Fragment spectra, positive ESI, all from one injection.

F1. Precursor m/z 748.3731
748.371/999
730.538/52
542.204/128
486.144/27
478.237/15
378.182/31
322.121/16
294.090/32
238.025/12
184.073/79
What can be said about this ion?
Unassigned. Observed at 4.2 min.

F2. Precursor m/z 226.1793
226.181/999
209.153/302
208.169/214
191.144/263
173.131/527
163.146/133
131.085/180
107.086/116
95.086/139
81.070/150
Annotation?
Ion formula C13H24NO2+; adduct and structure open. Observed at 3.0 min.
Peak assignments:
- 226.181: precursor
- 209.153: C13H21O2+ (NH3 lost)
- 208.169: C13H22NO+ (H2O lost)
- 173.131: C13H17+ (2 H2O + NH3 lost)
- 131.085: C10H11+ (C3H13NO2 lost)
- 107.086: C8H11+ (C5H13NO2 lost)
- 95.086: C7H11+ (C6H13NO2 lost)
- 81.070: C6H9+ (C7H15NO2 lost)

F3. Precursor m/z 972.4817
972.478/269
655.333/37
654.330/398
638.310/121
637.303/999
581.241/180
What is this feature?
Unassigned. Observed at 2.6 min.

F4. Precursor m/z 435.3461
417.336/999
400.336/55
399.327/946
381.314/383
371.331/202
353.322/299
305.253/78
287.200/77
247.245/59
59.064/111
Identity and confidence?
Ion C27H47O4+, likely [M+H]+ of C27H46O4; structure open. Observed at 2.2 min.
Possible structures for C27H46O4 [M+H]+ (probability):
- CC(C)CCCC(C)C1CCC2C(CC(=O)O)C(C3(C)CCC(O)CC3=O)CCC12C (0.24)
- CC(C)CCCC(C)C1CCC2C3CC(=O)OC(C)(CCCCC(=O)O)C3CCC12C (0.13)
- CC(C)CCCC(C)C1CCC2C3CC(O)C4(O)CC(O)CC(=O)C4(C)C3CCC12C (0.04)
- CC(C)CCCC(C)C1CCC2C3C(O)C(=O)C4CC(O)CCC4(C)C3(O)CCC12C (0.03)
- CC(C)CCCC(C)C1CCC2C3C(=O)C(O)C4(O)CC(O)CCC4(C)C3CCC12C (0.03)
- not listed (0.53)
Peak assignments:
- 417.336: C27H45O3+ (H2O lost)
- 399.327: C27H43O2+ (2 H2O lost)
- 381.314: C27H41O+ (3 H2O lost)
- 371.331: C26H43O+ (CH2O2 + H2O lost)

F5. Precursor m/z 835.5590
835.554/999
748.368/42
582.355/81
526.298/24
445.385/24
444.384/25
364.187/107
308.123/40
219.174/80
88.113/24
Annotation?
No confident match or formula. Observed at 4.3 min.

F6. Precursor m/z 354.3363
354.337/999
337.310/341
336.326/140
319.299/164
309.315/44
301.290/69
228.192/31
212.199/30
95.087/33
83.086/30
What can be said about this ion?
Ion formula C22H44NO2+; adduct and structure open. Observed at 2.5 min.
Peak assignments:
- 354.337: precursor
- 337.310: C22H41O2+ (NH3 lost)
- 336.326: C22H42NO+ (H2O lost)
- 319.299: C22H39O+ (H2O + NH3 lost)
- 309.315: C21H41O+ (CH3NO lost)
- 301.290: C22H37+ (2 H2O + NH3 lost)
- 83.086: C6H11+

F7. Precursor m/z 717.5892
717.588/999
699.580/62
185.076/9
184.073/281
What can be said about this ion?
Fragments are those of a sphingomyelin. Mass fits SM 35:1;O2, C40H81N2O6P, as [M+H]+. Sum composition; the individual chains are not resolved. Observed at 5.7 min.
Peak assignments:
- 717.588: precursor
- 699.580: C40H80N2O5P+ (H2O lost)
- 184.073: C5H15NO4P+

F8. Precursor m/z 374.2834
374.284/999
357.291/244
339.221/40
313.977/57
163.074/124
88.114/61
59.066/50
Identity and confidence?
No annotation. Observed at 3.9 min.

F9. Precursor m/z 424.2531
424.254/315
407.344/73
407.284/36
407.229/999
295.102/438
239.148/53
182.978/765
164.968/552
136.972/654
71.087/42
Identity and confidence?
Ion C20H42NO4S2+, likely [M+NH4]+ of C20H38O4S2; structure open. Observed at 4.0 min.
Possible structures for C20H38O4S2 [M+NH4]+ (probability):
- CCCCC(CC)COC(=O)CSSCC(=O)OCC(CC)CCCC (0.29)
- CC(C)CCCCCOC(=O)CSSCC(=O)OCCCCCC(C)C (0.14)
- octyl 2-[(2-octoxy-2-oxoethyl)disulfanyl]acetate, CCCCCCCCOC(=O)CSSCC(=O)OCCCCCCCC (0.07)
- CCCCC(C)CCOC(=O)CSSCC(=O)OCCC(C)CCCC (0.04)
- CC(C)CCC(C)COC(=O)CSSCC(=O)OCC(C)CCC(C)C (0.03)
- not listed (0.43)
Peak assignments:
- 424.254: precursor
- 407.229: C20H39O4S2+ (NH3 lost)
- 295.102: C12H23O4S2+ (C8H19N lost)
- 182.978: C4H7O4S2+
- 164.968: C4H5O3S2+
- 136.972: C3H5O2S2+

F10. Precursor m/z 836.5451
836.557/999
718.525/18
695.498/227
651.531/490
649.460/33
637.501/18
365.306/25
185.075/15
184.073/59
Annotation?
Fragments are those of a phosphatidylserine. Mass fits PS 40:6, C46H78NO10P, as [M+H]+. Observed at 5.7 min.
Peak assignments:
- 695.498: C40H72O7P+ (C6H7NO3 lost)
- 649.460: C38H66O6P+ (C8H13NO4 lost)

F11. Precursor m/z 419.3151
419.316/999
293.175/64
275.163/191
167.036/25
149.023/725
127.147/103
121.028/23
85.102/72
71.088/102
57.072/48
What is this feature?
Ion formula C26H43O4+; adduct and structure open. Likely class: Benzene and substituted derivatives. Observed at 4.9 min.
Peak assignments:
- 419.316: precursor
- 293.175: C17H25O4+ (C9H18 lost)
- 275.163: C17H23O3+ (C9H20O lost)
- 149.023: C8H5O3+
- 127.147: C9H19+

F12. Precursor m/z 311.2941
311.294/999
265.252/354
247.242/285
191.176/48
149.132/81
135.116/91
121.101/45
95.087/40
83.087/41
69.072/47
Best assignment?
Ion C20H39O2+, likely [M+H]+ of C20H38O2; structure open. Likely class: Fatty Acyls. Observed at 5.3 min.
Peak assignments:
- 311.294: precursor
- 265.252: C18H33O+ (C2H6O lost)
- 247.242: C18H31+ (C2H8O2 lost)
- 149.132: C11H17+ (C9H22O2 lost)
- 135.116: C10H15+ (C10H24O2 lost)
- 121.101: C9H13+ (C11H26O2 lost)

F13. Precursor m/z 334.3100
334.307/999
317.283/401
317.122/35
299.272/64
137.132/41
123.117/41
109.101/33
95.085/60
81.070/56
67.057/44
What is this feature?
No confident match or formula. Observed at 3.3 min.

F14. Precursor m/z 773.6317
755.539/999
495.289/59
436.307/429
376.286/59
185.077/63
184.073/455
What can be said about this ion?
No confident match or formula. Observed at 4.6 min.

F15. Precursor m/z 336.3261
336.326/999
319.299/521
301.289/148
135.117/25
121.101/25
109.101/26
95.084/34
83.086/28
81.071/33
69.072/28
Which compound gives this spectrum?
Ion formula C22H42NO+; adduct and structure open. Observed at 3.8 min.
Peak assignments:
- 336.326: precursor
- 319.299: C22H39O+ (NH3 lost)
- 301.289: C22H37+ (H2O + NH3 lost)
- 135.117: C10H15+
- 121.101: C9H13+
- 109.101: C8H13+

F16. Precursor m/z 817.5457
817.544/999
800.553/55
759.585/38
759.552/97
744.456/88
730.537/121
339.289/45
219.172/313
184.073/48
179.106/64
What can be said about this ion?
Ion formula C48H73N4O7+; adduct and structure open. Likely class: Benzene and substituted derivatives. Observed at 5.8 min.
Possible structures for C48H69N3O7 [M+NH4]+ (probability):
- CC(C)(C)c1cc(Cn2c(=O)n(Cc3cc(C(C)(C)C)c(O)c(C(C)(C)C)c3)c(=O)n(Cc3cc(C(C)(C)C)c(O)c(C(C)(C)CO)c3)c2=O)cc(C(C)(C)C)c1O (in silico) (0.08)
- CC(C)(C)c1cc(Cn2c(=O)n(Cc3cc(C(C)(C)C)c(O)c(C(C)(C)C)c3)c(=O)n(Cc3cc(C(C)(C)C)c(O)c(C(C)(C)C)c3O)c2=O)cc(C(C)(C)C)c1O (in silico) (0.06)
- not listed (0.86)
Peak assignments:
- 817.544: precursor
- 759.552: C47H73N3O5+•
- 744.456: C44H62N3O7+ (C4H11N lost)
- 339.289: C21H39O3+
- 219.172: C13H21N3+•
- 179.106: C11H15O2+

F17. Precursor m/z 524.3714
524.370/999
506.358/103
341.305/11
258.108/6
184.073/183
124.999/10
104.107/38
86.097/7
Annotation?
Level 3: LPC 18:0 | C26H54NO7P | [M+H]+. The spectrum gives chain length, not branching or attachment site. Observed at 2.4 min.
Peak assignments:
- 524.370: precursor
- 506.358: C26H53NO6P+ (H2O lost)
- 341.305: C21H41O3+ (C5H14NO4P lost)
- 184.073: C5H15NO4P+
- 124.999: C2H6O4P+
- 104.107: C5H14NO+

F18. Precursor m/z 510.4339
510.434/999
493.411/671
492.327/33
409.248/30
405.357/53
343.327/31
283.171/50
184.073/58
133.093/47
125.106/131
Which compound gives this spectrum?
Not annotated. Observed at 3.0 min.

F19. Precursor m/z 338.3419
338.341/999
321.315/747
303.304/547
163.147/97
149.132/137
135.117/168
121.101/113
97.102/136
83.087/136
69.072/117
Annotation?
FA 22:1 amide, C22H43NO, [M+H]+ (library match). Compound class: fatty acid amide. Observed at 4.5 min.
Peak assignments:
- 338.341: precursor
- 321.315: C22H41O+ (NH3 lost)
- 303.304: C22H39+ (H2O + NH3 lost)
- 163.147: C12H19+ (C10H25NO lost)
- 149.132: C11H17+ (C11H27NO lost)
- 135.117: C10H15+
- 121.101: C9H13+
- 97.102: C7H13+

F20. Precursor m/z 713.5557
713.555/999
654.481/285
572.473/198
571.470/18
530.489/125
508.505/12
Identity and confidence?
Lipid SM 33:0;O2 (C38H79N2O6P, [M+Na]+); chains and positions are not fixed. Observed at 5.7 min.
Peak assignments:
- 713.555: precursor
- 654.481: C35H70NNaO6P+ (C3H9N lost)
- 508.505: C33H66NO2+

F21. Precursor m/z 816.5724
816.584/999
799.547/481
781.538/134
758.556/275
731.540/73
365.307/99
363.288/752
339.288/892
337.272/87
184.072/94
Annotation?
Ion C44H83NO10P+, likely [M+NH4]+ of C44H79O10P; structure open. Likely class: Glycerophospholipids. Observed at 5.6 min.
Peak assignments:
- 799.547: C44H80O10P+ (NH3 lost)
- 781.538: C44H78O9P+ (H2O + NH3 lost)
- 363.288: C23H39O3+
- 339.288: C21H39O3+
- 337.272: C21H37O3+
- 184.072: C5H15NO4P+

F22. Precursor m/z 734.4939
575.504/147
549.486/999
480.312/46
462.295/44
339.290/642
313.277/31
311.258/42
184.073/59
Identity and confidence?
Level 3: PS 32:1 | C38H72NO10P | [M+H]+. Sum composition; the individual chains are not resolved. Observed at 5.3 min.
Peak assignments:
- 575.504: C37H67O4+ (CH6NO6P lost)
- 549.486: C35H65O4+ (C3H8NO6P lost)
- 462.295: C23H45NO6P+
- 339.290: C21H39O3+
- 311.258: C19H35O3+

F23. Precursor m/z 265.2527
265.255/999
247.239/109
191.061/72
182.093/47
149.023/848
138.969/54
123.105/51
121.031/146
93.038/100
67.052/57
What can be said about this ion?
Unknown. Observed at 2.9 min.

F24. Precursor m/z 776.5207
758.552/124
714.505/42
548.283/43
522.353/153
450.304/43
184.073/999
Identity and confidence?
Lipid: PC 36:7 (C44H74NO8P, [M+H]+). Sum composition; the individual chains are not resolved. Observed at 5.1 min.
Peak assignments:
- 522.353: C26H53NO7P+
- 184.073: C5H15NO4P+

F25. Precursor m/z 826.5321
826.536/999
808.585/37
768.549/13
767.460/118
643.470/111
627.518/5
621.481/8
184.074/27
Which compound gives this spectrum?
Ion C46H78NNaO8P+, likely [M+Na]+ of C46H78NO8P; structure open. Likely class: Glycerophospholipids. Observed at 5.6 min.
Peak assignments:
- 826.536: precursor
- 767.460: C43H69NaO8P+ (C3H9N lost)

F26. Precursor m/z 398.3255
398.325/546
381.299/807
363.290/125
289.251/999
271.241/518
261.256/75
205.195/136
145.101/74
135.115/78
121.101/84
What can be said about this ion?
Ion formula C23H44NO4+; adduct and structure open. Likely class: Glycerolipids. Observed at 2.8 min.
Peak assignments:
- 398.325: precursor
- 381.299: C23H41O4+ (NH3 lost)
- 363.290: C23H39O3+ (H2O + NH3 lost)
- 289.251: C20H33O+ (C3H11NO3 lost)
- 271.241: C20H31+ (C3H13NO4 lost)
- 261.256: C19H33+ (C4H11NO4 lost)
- 205.195: C15H25+ (C8H19NO4 lost)
- 145.101: C11H13+
- 121.101: C9H13+

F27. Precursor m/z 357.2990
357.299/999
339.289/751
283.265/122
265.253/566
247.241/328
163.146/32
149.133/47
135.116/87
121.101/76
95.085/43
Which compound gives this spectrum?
Lipid MG 18:1 (C21H40O4, [M+H]+), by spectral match. Double-bond position and branching are not determined. Belongs to monoacylglycerol. Observed at 2.8 min.
Peak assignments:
- 357.299: precursor
- 339.289: C21H39O3+ (H2O lost)
- 265.253: C18H33O+ (C3H8O3 lost)
- 247.241: C18H31+ (C3H10O4 lost)
- 149.133: C11H17+
- 135.116: C10H15+
- 121.101: C9H13+
- 95.085: C7H11+

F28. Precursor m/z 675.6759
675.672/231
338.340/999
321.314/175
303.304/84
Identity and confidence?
Ion formula C44H87N2O2+; adduct and structure open. Likely class: Fatty Acyls. Observed at 4.5 min.
Peak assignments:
- 675.672: precursor
- 338.340: C22H44NO+
- 321.314: C22H41O+
- 303.304: C22H39+

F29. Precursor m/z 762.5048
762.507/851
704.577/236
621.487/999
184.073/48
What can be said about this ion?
Level 3: PE 38:7 | C43H72NO8P | [M+H]+. Observed at 5.7 min.
Peak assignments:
- 762.507: precursor
- 621.487: C41H65O4+ (C2H8NO4P lost)

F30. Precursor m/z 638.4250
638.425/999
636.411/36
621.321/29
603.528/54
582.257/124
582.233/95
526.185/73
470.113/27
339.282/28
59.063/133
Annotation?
Unknown. Observed at 3.2 min.

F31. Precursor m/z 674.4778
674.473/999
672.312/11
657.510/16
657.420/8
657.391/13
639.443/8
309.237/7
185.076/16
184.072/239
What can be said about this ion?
[M+H]+ of PC 28:2, C36H68NO8P (rule-based lipid annotation). Observed at 4.4 min.
Peak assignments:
- 674.473: precursor
- 184.072: C5H15NO4P+

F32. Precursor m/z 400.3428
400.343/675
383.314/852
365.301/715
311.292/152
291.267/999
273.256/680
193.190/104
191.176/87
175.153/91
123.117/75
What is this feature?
No annotation. Observed at 3.3 min.

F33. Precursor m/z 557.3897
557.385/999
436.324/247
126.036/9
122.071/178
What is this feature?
Ion C32H53N4O2S+, likely [M]+ of C32H53N4O2S; structure open. Likely class: Diazines. Observed at 2.6 min.
Possible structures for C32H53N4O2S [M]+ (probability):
- CCCCCCCCC=CCCCCCCCCCC(=O)OCCc1sc[n+](Cc2cnc(C)nc2N)c1C (in silico) (0.12)
- CCCCCCCCC=CCCCCCCCCCC(=O)Nc1nc(C)ncc1C[n+]1csc(CCO)c1C (in silico) (0.08)
- not listed (0.80)
Peak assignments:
- 557.385: precursor
- 436.324: C26H46NO2S+ (C6H7N3 lost)
- 122.071: C6H8N3+

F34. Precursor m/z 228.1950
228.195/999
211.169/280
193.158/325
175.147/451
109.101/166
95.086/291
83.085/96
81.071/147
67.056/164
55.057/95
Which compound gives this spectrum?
Ion formula C13H26NO2+; adduct and structure open. Likely class: Fatty Acyls. Observed at 3.0 min.
Peak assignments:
- 228.195: precursor
- 211.169: C13H23O2+ (NH3 lost)
- 193.158: C13H21O+ (H2O + NH3 lost)
- 175.147: C13H19+ (2 H2O + NH3 lost)
- 109.101: C8H13+ (C5H13NO2 lost)
- 95.086: C7H11+ (C6H15NO2 lost)
- 83.085: C6H11+ (C7H15NO2 lost)

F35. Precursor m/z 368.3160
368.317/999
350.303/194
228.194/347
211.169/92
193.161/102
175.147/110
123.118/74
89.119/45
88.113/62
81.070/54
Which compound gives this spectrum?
Ion formula C22H42NO3+; adduct and structure open. Observed at 3.0 min.
Peak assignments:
- 368.317: precursor
- 350.303: C22H40NO2+ (H2O lost)
- 228.194: C13H26NO2+ (C9H16O lost)
- 211.169: C13H23O2+ (C9H19NO lost)
- 175.147: C13H19+ (C9H23NO3 lost)
- 88.113: C5H14N+
- 81.070: C6H9+

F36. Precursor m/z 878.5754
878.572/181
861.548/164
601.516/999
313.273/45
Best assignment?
Ion C45H85NO13P+, likely [M+NH4]+ of C45H81O13P; structure open. Likely class: Glycerophospholipids. Observed at 5.8 min.
Peak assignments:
- 878.572: precursor
- 861.548: C45H82O13P+ (NH3 lost)
- 601.516: C39H69O4+
- 313.273: C19H37O3+

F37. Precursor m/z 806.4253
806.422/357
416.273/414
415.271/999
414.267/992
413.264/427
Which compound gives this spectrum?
No confident match or formula. Observed at 4.0 min.

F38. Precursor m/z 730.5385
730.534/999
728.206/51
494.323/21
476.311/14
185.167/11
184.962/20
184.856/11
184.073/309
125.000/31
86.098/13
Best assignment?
phosphatidylcholine; PC 32:2; C40H76NO8P; [M+H]+. Observed at 5.6 min.
Peak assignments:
- 730.534: precursor
- 494.323: C24H49NO7P+
- 476.311: C24H47NO6P+
- 184.073: C5H15NO4P+
- 125.000: C2H6O4P+

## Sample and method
Sample origin: Homo sapiens
Genotype: GCKR P446L overexpression
Treatment: oleic acid 200 uM
Time: 24 h
Strain: HuH-7 Lok
Method: positive mode QTOF lipidomics
Medium: delipidated serum DMEM
Material: cultured hepatoma cells
Title: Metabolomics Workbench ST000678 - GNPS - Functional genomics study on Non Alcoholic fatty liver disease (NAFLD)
